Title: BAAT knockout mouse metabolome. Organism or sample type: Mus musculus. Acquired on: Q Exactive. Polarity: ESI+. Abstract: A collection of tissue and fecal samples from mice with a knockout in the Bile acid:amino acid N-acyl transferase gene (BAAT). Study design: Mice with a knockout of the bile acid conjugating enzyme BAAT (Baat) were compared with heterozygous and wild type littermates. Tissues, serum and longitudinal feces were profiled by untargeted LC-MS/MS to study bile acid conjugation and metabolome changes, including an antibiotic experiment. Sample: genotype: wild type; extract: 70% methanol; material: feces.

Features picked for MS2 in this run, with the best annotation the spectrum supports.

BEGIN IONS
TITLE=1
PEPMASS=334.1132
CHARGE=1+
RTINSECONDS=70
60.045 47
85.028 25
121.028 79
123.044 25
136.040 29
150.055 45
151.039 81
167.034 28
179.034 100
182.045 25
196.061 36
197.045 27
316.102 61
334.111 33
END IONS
Ion formula C13H20NO9+; adduct and structure open. Confidence 1.00.
Possible structures (probability): 16% 5-N-Acetyl-9-O-acetyl-2-deoxy-2,3-didehydro-neuraminic acid, CC(=O)NC1C(O)C=C(C(=O)O)OC1C(O)C(O)COC(C)=O as [M+H]+; 10% N-Acetyl-9-O-acetylneuraminic acid, CC(=O)NC1C(O)CC(O)(C(=O)O)OC1C(O)C(O)COC(C)=O as [M+H-H2O]+; 5% CC(=O)NC1C(O)CC2(OC(C)=O)OC1C(C(O)CO)OC2=O as [M+H]+; 3% CC(=O)NC1C(O)CC2(O)OC1C(C(O)COC(C)=O)OC2=O as [M+H]+; 66% none of these
Assigned peaks: 60.045 C2H6NO+; 85.028 C4H5O2+; 121.028 C7H5O2+; 123.044 C7H7O2+; 136.040 C7H6NO2+ loss of C6H14O7; 150.055 C8H8NO2+ loss of C5H12O7; 151.039 C8H7O3+ loss of C5H13NO6; 167.034 C8H7O4+ loss of C5H13NO5; 179.034 C9H7O4+ loss of C4H13NO5; 182.045 C8H8NO4+ loss of C5H12O5; 196.061 C9H10NO4+ loss of C4H10O5; 197.045 C9H9O5+ loss of C4H11NO4; 316.102 C13H18NO8+ loss of H2O; 334.111 C13H20NO9+ precursor

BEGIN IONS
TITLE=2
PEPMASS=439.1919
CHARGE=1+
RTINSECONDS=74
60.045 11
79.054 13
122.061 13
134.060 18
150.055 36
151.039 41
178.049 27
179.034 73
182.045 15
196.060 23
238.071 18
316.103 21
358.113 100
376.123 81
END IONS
C17H31N2O11+; most likely C17H27NO11 as [M+NH4]+. No structure assigned. Confidence 0.90.
Assigned peaks: 60.045 C2H6NO+; 79.054 C6H7+; 122.061 C7H8NO+; 134.060 C8H8NO+; 150.055 C8H8NO2+; 151.039 C8H7O3+; 178.049 C9H8NO3+; 179.034 C9H7O4+; 182.045 C8H8NO4+; 196.060 C9H10NO4+; 238.071 C11H12NO5+; 358.113 C15H20NO9+ loss of C2H11NO2; 376.123 C15H22NO10+ loss of C2H9NO

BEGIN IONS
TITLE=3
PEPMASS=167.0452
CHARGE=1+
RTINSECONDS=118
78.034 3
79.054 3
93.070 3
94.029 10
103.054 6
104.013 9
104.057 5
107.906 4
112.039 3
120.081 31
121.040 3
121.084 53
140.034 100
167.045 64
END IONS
C7H7N2O3+; most likely C7H6N2O3 as [M+H]+. No structure assigned. Likely class: Pyridines and derivatives. Confidence 0.99.
Possible structures for C7H6N2O3 [M+H]+ (probability): 14% 6-carbamoylpyridine-2-carboxylic acid, NC(=O)c1cccc(C(=O)O)n1; 5% 2-carbamoylpyridine-4-carboxylic acid, NC(=O)c1cc(C(=O)O)ccn1; 81% none of these
Assigned peaks: 94.029 C5H4NO+ loss of C2H3NO2; 140.034 C6H6NO3+ loss of HCN; 167.045 C7H7N2O3+ precursor

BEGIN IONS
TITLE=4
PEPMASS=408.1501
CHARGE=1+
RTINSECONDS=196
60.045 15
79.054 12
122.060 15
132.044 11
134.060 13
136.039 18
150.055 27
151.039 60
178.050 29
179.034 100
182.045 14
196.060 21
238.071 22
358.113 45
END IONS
Ion formula C16H26NO11+; adduct and structure open. Likely class: Organooxygen compounds. Confidence 0.99.
Assigned peaks: 60.045 C2H6NO+; 79.054 C6H7+; 122.060 C7H8NO+; 132.044 C8H6NO+; 134.060 C8H8NO+; 136.039 C7H6NO2+; 150.055 C8H8NO2+; 151.039 C8H7O3+; 178.050 C9H8NO3+; 179.034 C9H7O4+; 182.045 C8H8NO4+; 196.060 C9H10NO4+; 358.113 C15H20NO9+ loss of CH6O2

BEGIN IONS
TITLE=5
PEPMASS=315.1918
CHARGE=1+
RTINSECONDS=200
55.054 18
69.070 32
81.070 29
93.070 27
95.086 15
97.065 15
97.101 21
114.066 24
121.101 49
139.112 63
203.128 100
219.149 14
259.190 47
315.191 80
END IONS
Ion formula C15H27N2O5+; adduct and structure open. Another ion of the same compound would help confirm this. Confidence 0.90.
Assigned peaks: 55.054 C4H7+; 69.070 C5H9+; 81.070 C6H9+; 93.070 C7H9+; 95.086 C7H11+; 97.065 C6H9O+; 97.101 C7H13+; 121.101 C9H13+ loss of C6H14N2O5; 139.112 C9H15O+ loss of C6H12N2O4; 203.128 C10H19O4+ loss of C5H8N2O; 219.149 C13H19N2O+ loss of C2H8O4; 259.190 C14H27O4+ loss of CN2O; 315.191 C15H27N2O5+ precursor

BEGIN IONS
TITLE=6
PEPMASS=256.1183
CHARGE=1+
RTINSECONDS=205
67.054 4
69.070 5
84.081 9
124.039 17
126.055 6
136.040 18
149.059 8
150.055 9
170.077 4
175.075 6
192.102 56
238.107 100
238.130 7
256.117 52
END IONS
C12H18NO5+; most likely C12H17NO5 as [M+H]+. No structure assigned. Likely class: Carboxylic acids and derivatives. Confidence 0.98.
Assigned peaks: 69.070 C5H9+ loss of C7H9NO5; 84.081 C5H10N+ loss of C7H8O5; 124.039 C6H6NO2+ loss of C6H12O3; 126.055 C6H8NO2+ loss of C6H10O3; 136.040 C7H6NO2+ loss of C5H12O3; 149.059 C9H9O2+ loss of C3H9NO3; 150.055 C8H8NO2+ loss of C4H10O3; 175.075 C11H11O2+ loss of CH7NO3; 192.102 C11H14NO2+ loss of CH2O2 + H2O; 238.107 C12H16NO4+ loss of H2O; 256.117 C12H18NO5+ precursor

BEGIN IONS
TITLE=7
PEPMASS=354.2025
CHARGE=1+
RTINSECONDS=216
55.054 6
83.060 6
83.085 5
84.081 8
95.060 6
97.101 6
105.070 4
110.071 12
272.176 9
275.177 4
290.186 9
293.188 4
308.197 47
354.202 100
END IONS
C17H28N3O5+; most likely C17H27N3O5 as [M+H]+. No structure assigned. Confidence 0.92.
Possible structures for C17H27N3O5 [M+H]+ (probability): 18% O=C(O)CCCCCCCCCC(=O)NC(Cc1cnc[nH]1)C(=O)O (in silico); 10% CCCCCC1OC(O)CC1n1cnc(CC(NC(C)=O)C(=O)O)c1; 72% none of these
Assigned peaks: 55.054 C4H7+; 83.060 C4H7N2+; 83.085 C6H11+; 84.081 C5H10N+; 95.060 C5H7N2+; 97.101 C7H13+; 105.070 C8H9+; 110.071 C5H8N3+; 272.176 C16H22N3O+ loss of CH6O4; 290.186 C16H24N3O2+ loss of CH2O2 + H2O; 308.197 C16H26N3O3+ loss of CH2O2; 354.202 C17H28N3O5+ precursor

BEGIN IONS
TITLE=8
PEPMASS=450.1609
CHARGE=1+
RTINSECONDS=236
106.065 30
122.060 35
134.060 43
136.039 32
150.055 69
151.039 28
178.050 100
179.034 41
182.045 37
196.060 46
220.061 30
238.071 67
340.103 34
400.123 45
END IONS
Ion formula C18H28NO12+; adduct and structure open. Likely class: Carboxylic acids and derivatives. Confidence 0.92.
Assigned peaks: 106.065 C7H8N+; 122.060 C7H8NO+; 134.060 C8H8NO+; 136.039 C7H6NO2+; 150.055 C8H8NO2+; 151.039 C8H7O3+; 178.050 C9H8NO3+; 179.034 C9H7O4+; 182.045 C8H8NO4+; 196.060 C9H10NO4+; 220.061 C11H10NO4+; 238.071 C11H12NO5+; 340.103 C15H18NO8+ loss of C3H10O4; 400.123 C17H22NO10+ loss of CH6O2

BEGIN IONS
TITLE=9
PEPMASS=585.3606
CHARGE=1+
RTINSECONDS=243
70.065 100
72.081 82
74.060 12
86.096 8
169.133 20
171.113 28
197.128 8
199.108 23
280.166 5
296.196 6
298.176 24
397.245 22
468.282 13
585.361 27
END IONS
C27H49N6O8+; most likely C27H48N6O8 as [M+H]+. No structure assigned. Likely class: Polypeptides. Confidence 0.93.
Possible structures for C27H48N6O8 [M+H]+ (probability): 16% CC(NC(=O)C(NC(=O)C(NC(=O)C1CCCN1C(=O)C(N)C(C)O)C(C)C)C(C)C)C(=O)NC(C(=O)O)C(C)C (in silico); 84% none of these
Assigned peaks: 70.065 C4H8N+; 72.081 C4H10N+; 74.060 C3H8NO+; 86.096 C5H12N+; 169.133 C9H17N2O+; 171.113 C8H15N2O2+; 197.128 C10H17N2O2+; 199.108 C9H15N2O3+; 280.166 C14H22N3O3+; 296.196 C15H26N3O3+; 298.176 C14H24N3O4+; 397.245 C19H33N4O5+ loss of C8H16N2O3; 468.282 C22H38N5O6+ loss of C5H11NO2; 585.361 C27H49N6O8+ precursor

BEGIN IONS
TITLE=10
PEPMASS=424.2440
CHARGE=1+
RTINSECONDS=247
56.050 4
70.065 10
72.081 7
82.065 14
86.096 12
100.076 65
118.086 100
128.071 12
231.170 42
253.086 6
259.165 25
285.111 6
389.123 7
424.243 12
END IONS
C21H34N3O6+; most likely C21H33N3O6 as [M+H]+. No structure assigned. Likely class: Carboxylic acids and derivatives. Confidence 0.97.
Assigned peaks: 70.065 C4H8N+; 72.081 C4H10N+; 82.065 C5H8N+; 86.096 C5H12N+; 100.076 C5H10NO+; 118.086 C5H12NO2+; 128.071 C6H10NO2+; 231.170 C11H23N2O3+ loss of C10H11NO3; 259.165 C12H23N2O4+ loss of C9H11NO2; 424.243 C21H34N3O6+ precursor

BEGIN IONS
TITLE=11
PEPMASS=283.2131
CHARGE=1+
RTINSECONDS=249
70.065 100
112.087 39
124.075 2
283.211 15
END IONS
Formula C14H26N4O2 ([M+H]+), rings plus double bonds: 4. No structure assigned.
Assigned peaks: 70.065 C4H8N+; 112.087 C5H10N3+ loss of C9H17NO2; 283.211 C14H27N4O2+ precursor

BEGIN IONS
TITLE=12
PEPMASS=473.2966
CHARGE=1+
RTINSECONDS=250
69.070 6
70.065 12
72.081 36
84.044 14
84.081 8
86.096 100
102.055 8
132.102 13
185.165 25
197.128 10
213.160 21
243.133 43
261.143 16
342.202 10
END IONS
C22H41N4O7+; most likely C22H40N4O7 as [M+H]+. No structure assigned. Confidence 0.99.
Assigned peaks: 69.070 C5H9+; 70.065 C4H8N+; 72.081 C4H10N+; 84.044 C4H6NO+; 84.081 C5H10N+; 86.096 C5H12N+; 102.055 C4H8NO2+; 132.102 C6H14NO2+; 185.165 C10H21N2O+; 197.128 C10H17N2O2+; 213.160 C11H21N2O2+; 243.133 C11H19N2O4+; 342.202 C16H28N3O5+ loss of C6H13NO2
